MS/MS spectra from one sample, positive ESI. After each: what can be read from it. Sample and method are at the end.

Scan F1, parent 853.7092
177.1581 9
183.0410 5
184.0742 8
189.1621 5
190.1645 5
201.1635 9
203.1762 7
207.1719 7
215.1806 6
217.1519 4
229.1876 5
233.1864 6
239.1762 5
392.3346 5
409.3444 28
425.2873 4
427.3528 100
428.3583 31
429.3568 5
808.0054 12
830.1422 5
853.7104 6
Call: Composition C58H93O4+; not identified further. (p = 0.93). It comes off at 599 s.
Annotated peaks: 189.1621: C14H21+ | 201.1635: C15H21+ | 207.1719: C14H23O+ | 233.1864: C16H25O+ | 239.1762: C18H23+ | 409.3444: C29H45O+ | 427.3528: C29H47O2+

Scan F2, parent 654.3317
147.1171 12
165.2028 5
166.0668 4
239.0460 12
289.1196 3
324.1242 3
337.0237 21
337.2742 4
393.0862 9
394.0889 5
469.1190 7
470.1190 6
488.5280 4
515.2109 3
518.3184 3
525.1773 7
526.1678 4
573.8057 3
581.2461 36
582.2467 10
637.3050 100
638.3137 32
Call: Formula only (level 4): ion C37H42F2N7O2+; adduct uncertain. It comes off at 615 s.
Annotated peaks: 147.1171: C8H16FO+ | 394.0889: C23H10F2N5+ | 469.1190: C25H15F2N6O2+ (loss of C12H27N) | 525.1773: C29H23F2N6O2+ (loss of C8H19N) | 581.2461: C33H31F2N6O2+ (loss of C4H11N) | 637.3050: C37H39F2N6O2+ (loss of NH3) | 638.3137: C37H40F2N6O2+•

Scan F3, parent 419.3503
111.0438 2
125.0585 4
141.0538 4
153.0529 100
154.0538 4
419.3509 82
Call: C27H47O3+; most likely C27H46O3 as [M+H]+. No structure assigned. (p = 0.91). It comes off at 749 s.
Annotated peaks: 141.0538: C7H9O3+ | 153.0529: C8H9O3+ | 419.3509: precursor
Candidates for C27H46O3 [M+H]+, with the chance of each: CCCCCCCCCCCCCCCCCCCCC1=CC(=O)C=C(OC)C1=O (in silico) 8% | COc1c(O)cc(O)cc1CCC(C)CCCC(C)CCCC(C)CCC=C(C)C 4% | not listed 88%

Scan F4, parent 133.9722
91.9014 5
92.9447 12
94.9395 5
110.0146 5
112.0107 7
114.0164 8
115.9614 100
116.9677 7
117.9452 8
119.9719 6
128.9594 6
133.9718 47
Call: C3H4NOS2+; most likely C3H3NOS2 as [M+H]+. No structure assigned. (p = 0.93). It comes off at 883 s.
Annotated peaks: 92.9447: CHOS2+ (loss of C2H3N) | 115.9614: C3H2NS2+ (loss of H2O) | 133.9718: precursor
Candidates for C3H3NOS2 [M+H]+, with the chance of each: 2-hydroxysulfanyl-1,3-thiazole, OSc1nccs1 12% | not listed 88%

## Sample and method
Source: Mus musculus
Acquired on: maXis
Sample: treatment: normal chow diet; material: feces; method: reverse phase C18, ESI positive, maXis Impact HD; strain: C57Bl/6; genotype: wild type; extract: ethanol-water (9:1); antibiotics: none; time: 11 months; health: NASH,lean, adenomas
Project: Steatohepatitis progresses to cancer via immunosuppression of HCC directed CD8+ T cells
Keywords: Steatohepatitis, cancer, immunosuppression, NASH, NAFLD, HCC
